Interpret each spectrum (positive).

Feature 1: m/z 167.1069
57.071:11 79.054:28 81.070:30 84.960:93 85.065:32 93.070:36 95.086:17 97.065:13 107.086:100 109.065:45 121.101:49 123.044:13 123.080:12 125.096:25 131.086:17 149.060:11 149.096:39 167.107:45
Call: Ion formula C10H15O2+; adduct and structure open. tR 4.1 min.
Peak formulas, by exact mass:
  57.071: C4H9+
  79.054: C6H7+ (C4H8O2 lost)
  81.070: C6H9+ (C4H6O2 lost)
  85.065: C5H9O+ (C5H6O lost)
  93.070: C7H9+ (C3H6O2 lost)
  95.086: C7H11+ (C3H4O2 lost)
  97.065: C6H9O+ (C4H6O lost)
  107.086: C8H11+ (C2H4O2 lost)
  109.065: C7H9O+ (C3H6O lost)
  121.101: C9H13+ (CH2O2 lost)
  123.044: C7H7O2+ (C3H8 lost)
  123.080: C8H11O+ (C2H4O lost)
  125.096: C8H13O+ (C2H2O lost)
  131.086: C10H11+ (2 H2O lost)
  149.096: C10H13O+ (H2O lost)
  167.107: precursor

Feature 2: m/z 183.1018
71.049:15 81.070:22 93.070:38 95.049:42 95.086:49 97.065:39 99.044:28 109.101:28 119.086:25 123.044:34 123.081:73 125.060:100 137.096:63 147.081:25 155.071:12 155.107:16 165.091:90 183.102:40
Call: Ion formula C10H15O3+; adduct and structure open. tR 4.2 min.
Peak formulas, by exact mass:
  71.049: C4H7O+
  81.070: C6H9+
  93.070: C7H9+ (C3H6O3 lost)
  95.049: C6H7O+ (C4H8O2 lost)
  95.086: C7H11+ (C3H4O3 lost)
  97.065: C6H9O+ (C4H6O2 lost)
  99.044: C5H7O2+ (C5H8O lost)
  109.101: C8H13+ (C2H2O3 lost)
  119.086: C9H11+ (CH2O2 + H2O lost)
  123.044: C7H7O2+ (C3H8O lost)
  123.081: C8H11O+ (C2H4O2 lost)
  125.060: C7H9O2+ (C3H6O lost)
  137.096: C9H13O+ (CH2O2 lost)
  147.081: C10H11O+ (2 H2O lost)
  155.071: C8H11O3+ (C2H4 lost)
  155.107: C9H15O2+ (CO lost)
  165.091: C10H13O2+ (H2O lost)
  183.102: precursor

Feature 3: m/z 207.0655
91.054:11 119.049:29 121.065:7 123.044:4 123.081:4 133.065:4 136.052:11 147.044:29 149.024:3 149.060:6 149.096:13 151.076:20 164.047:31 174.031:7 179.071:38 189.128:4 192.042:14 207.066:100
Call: Likely formula C11H10O4 ([M+H]+, ion C11H11O4+). tR 4.2 min.
Peak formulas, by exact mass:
  91.054: C7H7+
  119.049: C8H7O+ (C3H4O3 lost)
  121.065: C8H9O+ (C3H2O3 lost)
  123.044: C7H7O2+ (C4H4O2 lost)
  123.081: C8H11O+ (C3O3 lost)
  133.065: C9H9O+ (C2H2O3 lost)
  136.052: C8H8O2+•
  147.044: C9H7O2+ (C2H4O2 lost)
  149.024: C8H5O3+ (C3H6O lost)
  149.060: C9H9O2+ (C2H2O2 lost)
  151.076: C9H11O2+ (C2O2 lost)
  164.047: C9H8O3+•
  174.031: C10H6O3+•
  179.071: C10H11O3+ (CO lost)
  192.042: C10H8O4+•
  207.066: precursor

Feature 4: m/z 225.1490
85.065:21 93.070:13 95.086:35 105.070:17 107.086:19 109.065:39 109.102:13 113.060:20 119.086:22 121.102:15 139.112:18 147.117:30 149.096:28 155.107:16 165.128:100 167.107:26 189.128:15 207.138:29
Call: Ion formula C13H21O3+; adduct and structure open. tR 4.2 min.
Peak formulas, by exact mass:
  85.065: C5H9O+
  93.070: C7H9+
  95.086: C7H11+
  105.070: C8H9+
  107.086: C8H11+
  109.065: C7H9O+
  109.102: C8H13+
  113.060: C6H9O2+
  119.086: C9H11+
  121.102: C9H13+
  139.112: C9H15O+ (C4H6O2 lost)
  147.117: C11H15+ (C2H6O3 lost)
  149.096: C10H13O+ (C3H8O2 lost)
  155.107: C9H15O2+ (C4H6O lost)
  165.128: C11H17O+ (C2H4O2 lost)
  167.107: C10H15O2+ (C3H6O lost)
  189.128: C13H17O+ (2 H2O lost)
  207.138: C13H19O2+ (H2O lost)

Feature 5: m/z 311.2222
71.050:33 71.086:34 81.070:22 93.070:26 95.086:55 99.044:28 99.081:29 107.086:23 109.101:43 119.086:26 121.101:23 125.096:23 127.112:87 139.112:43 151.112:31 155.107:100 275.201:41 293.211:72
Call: Ion formula C18H31O4+; adduct and structure open. tR 4.5 min.
Peak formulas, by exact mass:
  71.050: C4H7O+
  71.086: C5H11+
  81.070: C6H9+
  93.070: C7H9+
  95.086: C7H11+
  99.044: C5H7O2+
  99.081: C6H11O+
  107.086: C8H11+
  109.101: C8H13+
  119.086: C9H11+
  121.101: C9H13+
  125.096: C8H13O+
  127.112: C8H15O+
  139.112: C9H15O+
  151.112: C10H15O+
  155.107: C9H15O2+
  275.201: C18H27O2+ (2 H2O lost)

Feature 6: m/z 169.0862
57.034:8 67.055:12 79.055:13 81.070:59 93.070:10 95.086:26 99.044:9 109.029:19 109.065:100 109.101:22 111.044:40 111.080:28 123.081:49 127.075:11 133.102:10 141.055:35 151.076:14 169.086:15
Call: Likely formula C9H12O3 ([M+H]+, ion C9H13O3+). tR 4.5 min.
Peak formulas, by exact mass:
  57.034: C3H5O+
  67.055: C5H7+
  79.055: C6H7+ (C3H6O3 lost)
  81.070: C6H9+ (C3H4O3 lost)
  93.070: C7H9+ (C2H4O3 lost)
  95.086: C7H11+ (C2H2O3 lost)
  99.044: C5H7O2+ (C4H6O lost)
  109.029: C6H5O2+ (C3H8O lost)
  109.065: C7H9O+ (C2H4O2 lost)
  111.044: C6H7O2+ (C3H6O lost)
  111.080: C7H11O+ (C2H2O2 lost)
  123.081: C8H11O+ (CH2O2 lost)
  127.075: C7H11O2+ (C2H2O lost)
  141.055: C7H9O3+ (C2H4 lost)
  151.076: C9H11O2+ (H2O lost)
  169.086: precursor
Possible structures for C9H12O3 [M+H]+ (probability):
  3-methyl-2-(3-oxobutyl)-2H-furan-5-one, CC(=O)CCC1OC(=O)C=C1C (0.24)
  CC(=O)CCC1=C(C)COC1=O (in silico) (0.08)
  3,5-dimethyl-5-(2-oxopropyl)furan-2-one, CC(=O)CC1(C)C=C(C)C(=O)O1 (0.05)
  2-(3-oxobutyl)cyclopentane-1,3-dione, CC(=O)CCC1C(=O)CCC1=O (0.03)
  other (0.60)

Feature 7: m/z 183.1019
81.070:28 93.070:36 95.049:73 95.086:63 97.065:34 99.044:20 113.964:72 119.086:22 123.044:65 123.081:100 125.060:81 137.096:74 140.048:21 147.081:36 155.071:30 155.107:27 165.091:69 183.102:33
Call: Ion formula C10H15O3+; adduct and structure open. tR 4.7 min.
Peak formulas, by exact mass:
  81.070: C6H9+
  93.070: C7H9+ (C3H6O3 lost)
  95.049: C6H7O+ (C4H8O2 lost)
  95.086: C7H11+ (C3H4O3 lost)
  97.065: C6H9O+ (C4H6O2 lost)
  99.044: C5H7O2+ (C5H8O lost)
  119.086: C9H11+ (CH2O2 + H2O lost)
  123.044: C7H7O2+ (C3H8O lost)
  123.081: C8H11O+ (C2H4O2 lost)
  125.060: C7H9O2+ (C3H6O lost)
  137.096: C9H13O+ (CH2O2 lost)
  140.048: C7H8O3+•
  147.081: C10H11O+ (2 H2O lost)
  155.071: C8H11O3+ (C2H4 lost)
  155.107: C9H15O2+ (CO lost)
  165.091: C10H13O2+ (H2O lost)
  183.102: precursor

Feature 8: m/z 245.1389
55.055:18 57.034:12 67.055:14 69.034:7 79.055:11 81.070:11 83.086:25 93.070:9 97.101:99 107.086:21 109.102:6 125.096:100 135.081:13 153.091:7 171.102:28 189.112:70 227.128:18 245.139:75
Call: Ion formula C12H21O5+; adduct and structure open. tR 4.9 min.
Peak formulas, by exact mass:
  55.055: C4H7+
  57.034: C3H5O+
  67.055: C5H7+
  69.034: C4H5O+
  79.055: C6H7+
  81.070: C6H9+
  83.086: C6H11+
  93.070: C7H9+
  97.101: C7H13+
  107.086: C8H11+
  109.102: C8H13+
  125.096: C8H13O+
  135.081: C9H11O+
  153.091: C9H13O2+ (C3H8O3 lost)
  171.102: C9H15O3+ (C3H6O2 lost)
  189.112: C9H17O4+ (C3H4O lost)
  227.128: C12H19O4+ (H2O lost)
  245.139: precursor

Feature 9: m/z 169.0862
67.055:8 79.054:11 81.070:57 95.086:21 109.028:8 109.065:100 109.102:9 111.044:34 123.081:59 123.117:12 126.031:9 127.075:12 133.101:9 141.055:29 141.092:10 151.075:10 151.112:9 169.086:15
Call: Likely formula C9H12O3 ([M+H]+, ion C9H13O3+). tR 5.0 min.
Peak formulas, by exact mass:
  67.055: C5H7+
  79.054: C6H7+ (C3H6O3 lost)
  81.070: C6H9+ (C3H4O3 lost)
  95.086: C7H11+ (C2H2O3 lost)
  109.028: C6H5O2+ (C3H8O lost)
  109.065: C7H9O+ (C2H4O2 lost)
  111.044: C6H7O2+ (C3H6O lost)
  123.081: C8H11O+ (CH2O2 lost)
  127.075: C7H11O2+ (C2H2O lost)
  141.055: C7H9O3+ (C2H4 lost)
  141.092: C8H13O2+ (CO lost)
  151.075: C9H11O2+ (H2O lost)
  169.086: precursor
Possible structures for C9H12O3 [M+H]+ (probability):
  3-methyl-2-(3-oxobutyl)-2H-furan-5-one, CC(=O)CCC1OC(=O)C=C1C (0.24)
  CC(=O)CCC1=C(C)COC1=O (in silico) (0.08)
  3,5-dimethyl-5-(2-oxopropyl)furan-2-one, CC(=O)CC1(C)C=C(C)C(=O)O1 (0.05)
  2-(3-oxobutyl)cyclopentane-1,3-dione, CC(=O)CCC1C(=O)CCC1=O (0.03)
  other (0.60)

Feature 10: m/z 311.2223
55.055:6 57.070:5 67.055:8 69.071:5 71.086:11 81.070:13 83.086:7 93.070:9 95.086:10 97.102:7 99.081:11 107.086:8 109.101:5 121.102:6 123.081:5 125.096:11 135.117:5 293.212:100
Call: Ion formula C18H31O4+; adduct and structure open. tR 5.1 min.
Peak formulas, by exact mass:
  55.055: C4H7+
  57.070: C4H9+
  67.055: C5H7+
  69.071: C5H9+
  71.086: C5H11+
  81.070: C6H9+
  83.086: C6H11+
  93.070: C7H9+
  95.086: C7H11+
  97.102: C7H13+
  99.081: C6H11O+
  107.086: C8H11+
  109.101: C8H13+
  121.102: C9H13+
  123.081: C8H11O+
  125.096: C8H13O+
  135.117: C10H15+
  293.212: C18H29O3+ (H2O lost)

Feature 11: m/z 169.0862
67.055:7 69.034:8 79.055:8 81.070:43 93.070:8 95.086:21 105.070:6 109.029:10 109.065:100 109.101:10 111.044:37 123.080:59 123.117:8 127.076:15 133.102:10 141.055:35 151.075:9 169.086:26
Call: Likely formula C9H12O3 ([M+H]+, ion C9H13O3+). tR 5.3 min.
Peak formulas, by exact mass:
  67.055: C5H7+
  69.034: C4H5O+
  79.055: C6H7+ (C3H6O3 lost)
  81.070: C6H9+ (C3H4O3 lost)
  93.070: C7H9+ (C2H4O3 lost)
  95.086: C7H11+ (C2H2O3 lost)
  105.070: C8H9+ (CH2O2 + H2O lost)
  109.029: C6H5O2+ (C3H8O lost)
  109.065: C7H9O+ (C2H4O2 lost)
  111.044: C6H7O2+ (C3H6O lost)
  123.080: C8H11O+ (CH2O2 lost)
  127.076: C7H11O2+ (C2H2O lost)
  141.055: C7H9O3+ (C2H4 lost)
  151.075: C9H11O2+ (H2O lost)
  169.086: precursor
Possible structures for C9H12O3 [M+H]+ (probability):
  3-methyl-2-(3-oxobutyl)-2H-furan-5-one, CC(=O)CCC1OC(=O)C=C1C (0.24)
  CC(=O)CCC1=C(C)COC1=O (in silico) (0.08)
  3,5-dimethyl-5-(2-oxopropyl)furan-2-one, CC(=O)CC1(C)C=C(C)C(=O)O1 (0.05)
  2-(3-oxobutyl)cyclopentane-1,3-dione, CC(=O)CCC1C(=O)CCC1=O (0.03)
  other (0.60)

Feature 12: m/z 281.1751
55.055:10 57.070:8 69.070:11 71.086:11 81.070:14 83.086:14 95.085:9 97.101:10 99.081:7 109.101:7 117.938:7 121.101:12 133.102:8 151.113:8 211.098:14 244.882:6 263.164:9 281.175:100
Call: Ion formula C16H25O4+; adduct and structure open. tR 5.4 min.
Peak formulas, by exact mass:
  55.055: C4H7+
  57.070: C4H9+
  69.070: C5H9+
  71.086: C5H11+
  81.070: C6H9+
  83.086: C6H11+
  95.085: C7H11+
  97.101: C7H13+
  99.081: C6H11O+
  109.101: C8H13+
  121.101: C9H13+
  133.102: C10H13+
  151.113: C10H15O+
  263.164: C16H23O3+ (H2O lost)
  281.175: precursor
Possible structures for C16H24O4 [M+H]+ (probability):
  2,5-dihydroxy-3,6-dipentylcyclohexa-2,5-diene-1,4-dione, CCCCCC1=C(O)C(=O)C(CCCCC)=C(O)C1=O (0.08)
  bis[(Z)-hex-2-enyl] (E)-but-2-enedioate, CCCC=CCOC(=O)C=CC(=O)OCC=CCCC (0.03)
  other (0.89)

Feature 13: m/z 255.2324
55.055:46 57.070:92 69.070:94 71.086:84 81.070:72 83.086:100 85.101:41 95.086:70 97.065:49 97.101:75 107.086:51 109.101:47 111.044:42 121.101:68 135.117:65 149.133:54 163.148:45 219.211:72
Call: Ion formula C16H31O2+; adduct and structure open. Likely class: Fatty Acyls. tR 5.4 min.
Peak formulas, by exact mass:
  55.055: C4H7+
  57.070: C4H9+
  69.070: C5H9+
  71.086: C5H11+
  81.070: C6H9+
  83.086: C6H11+
  85.101: C6H13+
  95.086: C7H11+
  97.065: C6H9O+
  97.101: C7H13+
  107.086: C8H11+
  109.101: C8H13+
  121.101: C9H13+
  135.117: C10H15+
  219.211: C16H27+ (2 H2O lost)

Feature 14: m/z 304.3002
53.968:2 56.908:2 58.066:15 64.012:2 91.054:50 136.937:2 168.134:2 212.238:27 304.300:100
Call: Benzododecinium, CCCCCCCCCCCC[N+](C)(C)Cc1ccccc1 or a close isomer (C21H38N, [M]+). Likely class: Benzene and substituted derivatives. tR 5.5 min.
Peak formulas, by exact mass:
  58.066: C3H8N+
  91.054: C7H7+
  212.238: C14H30N+ (C7H8 lost)
  304.300: precursor
Possible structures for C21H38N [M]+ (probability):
  Benzododecinium, CCCCCCCCCCCC[N+](C)(C)Cc1ccccc1 (0.96)
  other (0.04)

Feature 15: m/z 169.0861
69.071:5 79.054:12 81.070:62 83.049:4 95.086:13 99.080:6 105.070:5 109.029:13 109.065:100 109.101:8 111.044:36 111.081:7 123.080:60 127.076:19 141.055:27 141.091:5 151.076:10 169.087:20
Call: Likely formula C9H12O3 ([M+H]+, ion C9H13O3+). tR 5.6 min.
Peak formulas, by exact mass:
  69.071: C5H9+
  79.054: C6H7+ (C3H6O3 lost)
  81.070: C6H9+ (C3H4O3 lost)
  83.049: C5H7O+ (C4H6O2 lost)
  95.086: C7H11+ (C2H2O3 lost)
  99.080: C6H11O+ (C3H2O2 lost)
  105.070: C8H9+ (CH2O2 + H2O lost)
  109.029: C6H5O2+ (C3H8O lost)
  109.065: C7H9O+ (C2H4O2 lost)
  111.044: C6H7O2+ (C3H6O lost)
  111.081: C7H11O+ (C2H2O2 lost)
  123.080: C8H11O+ (CH2O2 lost)
  127.076: C7H11O2+ (C2H2O lost)
  141.055: C7H9O3+ (C2H4 lost)
  141.091: C8H13O2+ (CO lost)
  151.076: C9H11O2+ (H2O lost)
  169.087: precursor
Possible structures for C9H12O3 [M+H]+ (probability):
  3-methyl-2-(3-oxobutyl)-2H-furan-5-one, CC(=O)CCC1OC(=O)C=C1C (0.24)
  CC(=O)CCC1=C(C)COC1=O (in silico) (0.08)
  3,5-dimethyl-5-(2-oxopropyl)furan-2-one, CC(=O)CC1(C)C=C(C)C(=O)O1 (0.05)
  2-(3-oxobutyl)cyclopentane-1,3-dione, CC(=O)CCC1C(=O)CCC1=O (0.03)
  other (0.60)

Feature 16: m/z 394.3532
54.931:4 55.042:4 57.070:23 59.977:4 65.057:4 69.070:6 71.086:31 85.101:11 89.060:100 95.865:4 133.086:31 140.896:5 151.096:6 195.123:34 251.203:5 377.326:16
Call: Likely formula C21H44O5 ([M+NH4]+, ion C21H48NO5+). Likely class: Organooxygen compounds. tR 5.6 min.
Peak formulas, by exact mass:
  57.070: C4H9+
  69.070: C5H9+
  71.086: C5H11+
  85.101: C6H13+
  151.096: C6H15O4+
  195.123: C8H19O5+
  377.326: C21H45O5+ (NH3 lost)
Possible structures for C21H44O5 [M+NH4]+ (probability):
  2-[2-[2-(2-tridecoxyethoxy)ethoxy]ethoxy]ethanol, CCCCCCCCCCCCCOCCOCCOCCOCCO (0.30)
  2-[2-[2-[2-(11-methyldodecoxy)ethoxy]ethoxy]ethoxy]ethanol, CC(C)CCCCCCCCCCOCCOCCOCCOCCO (0.05)
  other (0.65)

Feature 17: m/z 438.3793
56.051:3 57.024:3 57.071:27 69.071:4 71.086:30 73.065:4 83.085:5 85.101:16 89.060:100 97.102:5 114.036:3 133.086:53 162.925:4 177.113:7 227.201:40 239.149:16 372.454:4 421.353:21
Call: Likely formula C23H48O6 ([M+NH4]+, ion C23H52NO6+). Likely class: Organooxygen compounds. tR 5.6 min.
Peak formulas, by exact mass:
  57.071: C4H9+
  69.071: C5H9+
  71.086: C5H11+
  73.065: C4H9O+
  83.085: C6H11+
  85.101: C6H13+
  97.102: C7H13+
  227.201: C14H27O2+
  239.149: C10H23O6+
  421.353: C23H49O6+ (NH3 lost)
Possible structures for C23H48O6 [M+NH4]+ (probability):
  2-[2-[2-[2-(2-tridecoxyethoxy)ethoxy]ethoxy]ethoxy]ethanol, CCCCCCCCCCCCCOCCOCCOCCOCCOCCO (0.30)
  other (0.70)

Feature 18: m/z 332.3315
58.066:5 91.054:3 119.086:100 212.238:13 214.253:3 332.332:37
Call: Ion formula C23H42N+; adduct and structure open. Likely class: Benzene and substituted derivatives. tR 5.7 min.
Peak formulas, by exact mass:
  58.066: C3H8N+
  119.086: C9H11+
  212.238: C14H30N+
  332.332: precursor

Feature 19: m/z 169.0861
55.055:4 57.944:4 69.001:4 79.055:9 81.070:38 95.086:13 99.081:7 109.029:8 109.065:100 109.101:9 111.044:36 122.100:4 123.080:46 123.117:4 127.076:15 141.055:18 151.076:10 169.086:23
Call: Likely formula C9H12O3 ([M+H]+, ion C9H13O3+). tR 5.9 min.
Peak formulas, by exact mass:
  79.055: C6H7+ (C3H6O3 lost)
  81.070: C6H9+ (C3H4O3 lost)
  95.086: C7H11+ (C2H2O3 lost)
  99.081: C6H11O+ (C3H2O2 lost)
  109.029: C6H5O2+ (C3H8O lost)
  109.065: C7H9O+ (C2H4O2 lost)
  111.044: C6H7O2+ (C3H6O lost)
  123.080: C8H11O+ (CH2O2 lost)
  127.076: C7H11O2+ (C2H2O lost)
  141.055: C7H9O3+ (C2H4 lost)
  151.076: C9H11O2+ (H2O lost)
  169.086: precursor
Possible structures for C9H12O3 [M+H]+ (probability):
  3-methyl-2-(3-oxobutyl)-2H-furan-5-one, CC(=O)CCC1OC(=O)C=C1C (0.24)
  CC(=O)CCC1=C(C)COC1=O (in silico) (0.08)
  3,5-dimethyl-5-(2-oxopropyl)furan-2-one, CC(=O)CC1(C)C=C(C)C(=O)O1 (0.05)
  2-(3-oxobutyl)cyclopentane-1,3-dione, CC(=O)CCC1C(=O)CCC1=O (0.03)
  other (0.60)

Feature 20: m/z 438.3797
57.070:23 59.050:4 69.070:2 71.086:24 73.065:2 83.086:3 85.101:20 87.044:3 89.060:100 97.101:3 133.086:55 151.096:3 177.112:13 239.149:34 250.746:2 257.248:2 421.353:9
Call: Likely formula C23H48O6 ([M+NH4]+, ion C23H52NO6+). Likely class: Organooxygen compounds. tR 6.1 min.
Peak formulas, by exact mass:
  57.070: C4H9+
  71.086: C5H11+
  85.101: C6H13+
  239.149: C10H23O6+
  421.353: C23H49O6+ (NH3 lost)
Possible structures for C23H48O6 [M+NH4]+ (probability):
  2-[2-[2-[2-(2-tridecoxyethoxy)ethoxy]ethoxy]ethoxy]ethanol, CCCCCCCCCCCCCOCCOCCOCCOCCOCCO (0.30)
  other (0.70)

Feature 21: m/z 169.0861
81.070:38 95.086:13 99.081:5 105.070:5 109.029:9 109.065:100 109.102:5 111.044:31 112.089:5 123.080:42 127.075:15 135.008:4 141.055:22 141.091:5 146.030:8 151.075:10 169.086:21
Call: Likely formula C9H12O3 ([M+H]+, ion C9H13O3+). tR 6.2 min.
Peak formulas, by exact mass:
  81.070: C6H9+ (C3H4O3 lost)
  95.086: C7H11+ (C2H2O3 lost)
  99.081: C6H11O+ (C3H2O2 lost)
  105.070: C8H9+ (CH2O2 + H2O lost)
  109.029: C6H5O2+ (C3H8O lost)
  109.065: C7H9O+ (C2H4O2 lost)
  111.044: C6H7O2+ (C3H6O lost)
  123.080: C8H11O+ (CH2O2 lost)
  127.075: C7H11O2+ (C2H2O lost)
  141.055: C7H9O3+ (C2H4 lost)
  141.091: C8H13O2+ (CO lost)
  151.075: C9H11O2+ (H2O lost)
  169.086: precursor
Possible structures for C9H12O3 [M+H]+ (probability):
  3-methyl-2-(3-oxobutyl)-2H-furan-5-one, CC(=O)CCC1OC(=O)C=C1C (0.24)
  CC(=O)CCC1=C(C)COC1=O (in silico) (0.08)
  3,5-dimethyl-5-(2-oxopropyl)furan-2-one, CC(=O)CC1(C)C=C(C)C(=O)O1 (0.05)
  2-(3-oxobutyl)cyclopentane-1,3-dione, CC(=O)CCC1C(=O)CCC1=O (0.03)
  other (0.60)

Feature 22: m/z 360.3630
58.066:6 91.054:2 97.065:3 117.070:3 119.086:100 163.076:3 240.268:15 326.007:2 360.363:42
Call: Ion formula C25H46N+; adduct and structure open. Likely class: Benzene and substituted derivatives. tR 6.2 min.
Peak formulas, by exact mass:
  58.066: C3H8N+
  119.086: C9H11+
  240.268: C16H34N+
  360.363: precursor

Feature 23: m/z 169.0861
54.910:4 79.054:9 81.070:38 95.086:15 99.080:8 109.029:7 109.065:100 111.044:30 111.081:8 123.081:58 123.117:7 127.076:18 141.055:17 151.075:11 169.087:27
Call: Likely formula C9H12O3 ([M+H]+, ion C9H13O3+). tR 6.4 min.
Peak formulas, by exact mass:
  79.054: C6H7+ (C3H6O3 lost)
  81.070: C6H9+ (C3H4O3 lost)
  95.086: C7H11+ (C2H2O3 lost)
  99.080: C6H11O+ (C3H2O2 lost)
  109.029: C6H5O2+ (C3H8O lost)
  109.065: C7H9O+ (C2H4O2 lost)
  111.044: C6H7O2+ (C3H6O lost)
  111.081: C7H11O+ (C2H2O2 lost)
  123.081: C8H11O+ (CH2O2 lost)
  127.076: C7H11O2+ (C2H2O lost)
  141.055: C7H9O3+ (C2H4 lost)
  151.075: C9H11O2+ (H2O lost)
  169.087: precursor
Possible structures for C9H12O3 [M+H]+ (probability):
  3-methyl-2-(3-oxobutyl)-2H-furan-5-one, CC(=O)CCC1OC(=O)C=C1C (0.24)
  CC(=O)CCC1=C(C)COC1=O (in silico) (0.08)
  3,5-dimethyl-5-(2-oxopropyl)furan-2-one, CC(=O)CC1(C)C=C(C)C(=O)O1 (0.05)
  2-(3-oxobutyl)cyclopentane-1,3-dione, CC(=O)CCC1C(=O)CCC1=O (0.03)
  other (0.60)

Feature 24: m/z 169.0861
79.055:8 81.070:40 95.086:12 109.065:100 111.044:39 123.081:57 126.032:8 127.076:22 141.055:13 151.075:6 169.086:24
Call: Likely formula C9H12O3 ([M+H]+, ion C9H13O3+). tR 6.7 min.
Peak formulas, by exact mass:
  79.055: C6H7+ (C3H6O3 lost)
  81.070: C6H9+ (C3H4O3 lost)
  95.086: C7H11+ (C2H2O3 lost)
  109.065: C7H9O+ (C2H4O2 lost)
  111.044: C6H7O2+ (C3H6O lost)
  123.081: C8H11O+ (CH2O2 lost)
  127.076: C7H11O2+ (C2H2O lost)
  141.055: C7H9O3+ (C2H4 lost)
  151.075: C9H11O2+ (H2O lost)
  169.086: precursor
Possible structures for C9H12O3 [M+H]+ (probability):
  3-methyl-2-(3-oxobutyl)-2H-furan-5-one, CC(=O)CCC1OC(=O)C=C1C (0.24)
  CC(=O)CCC1=C(C)COC1=O (in silico) (0.08)
  3,5-dimethyl-5-(2-oxopropyl)furan-2-one, CC(=O)CC1(C)C=C(C)C(=O)O1 (0.05)
  2-(3-oxobutyl)cyclopentane-1,3-dione, CC(=O)CCC1C(=O)CCC1=O (0.03)
  other (0.60)

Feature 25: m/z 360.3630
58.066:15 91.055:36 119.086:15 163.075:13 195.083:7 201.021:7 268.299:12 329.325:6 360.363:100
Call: Likely formula C25H46N ([M]+, ion C25H46N+). Likely class: Benzene and substituted derivatives. tR 6.7 min.
Peak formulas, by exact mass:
  58.066: C3H8N+
  91.055: C7H7+
  119.086: C9H11+
  268.299: C18H38N+ (C7H8 lost)
  360.363: precursor
Possible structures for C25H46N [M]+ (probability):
  (4-ethylphenyl)methyl-dimethyl-tetradecylazanium, CCCCCCCCCCCCCC[N+](C)(C)Cc1ccc(CC)cc1 (0.49)
  Cetalkonium, CCCCCCCCCCCCCCCC[N+](C)(C)Cc1ccccc1 (0.13)
  other (0.38)

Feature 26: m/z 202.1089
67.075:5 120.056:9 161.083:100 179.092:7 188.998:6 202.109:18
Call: Ion formula C10H12N5+; adduct and structure open. tR 7.6 min.
Peak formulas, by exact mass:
  120.056: C6H6N3+ (C4H6N2 lost)
  161.083: C8H9N4+ (C2H3N lost)
  202.109: precursor

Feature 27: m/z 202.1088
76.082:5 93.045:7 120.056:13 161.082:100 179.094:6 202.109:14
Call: Ion formula C10H12N5+; adduct and structure open. tR 7.9 min.
Peak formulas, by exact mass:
  93.045: C5H5N2+
  120.056: C6H6N3+ (C4H6N2 lost)
  161.082: C8H9N4+ (C2H3N lost)
  202.109: precursor

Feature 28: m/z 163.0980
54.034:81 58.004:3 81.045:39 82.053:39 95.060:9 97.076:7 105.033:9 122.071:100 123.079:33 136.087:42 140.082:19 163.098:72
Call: Ion formula C8H11N4+; adduct and structure open. tR 7.9 min.
Peak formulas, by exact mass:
  54.034: C3H4N+
  81.045: C4H5N2+ (C4H6N2 lost)
  95.060: C5H7N2+ (C3H4N2 lost)
  97.076: C5H9N2+ (C3H2N2 lost)
  122.071: C6H8N3+ (C2H3N lost)
  123.079: C6H9N3+•
  136.087: C7H10N3+ (HCN lost)
  163.098: precursor

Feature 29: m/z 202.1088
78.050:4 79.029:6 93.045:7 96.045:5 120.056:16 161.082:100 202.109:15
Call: Ion formula C10H12N5+; adduct and structure open. tR 8.1 min.
Peak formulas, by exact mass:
  79.029: C4H3N2+
  93.045: C5H5N2+
  120.056: C6H6N3+ (C4H6N2 lost)
  161.082: C8H9N4+ (C2H3N lost)
  202.109: precursor

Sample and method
Organism or sample type: Homo sapiens
Acquired on: Q Exactive
Study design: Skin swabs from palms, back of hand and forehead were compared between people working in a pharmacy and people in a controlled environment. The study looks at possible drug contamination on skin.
Material: skin swab
Project: Pharm vs Control Skin study
MassIVE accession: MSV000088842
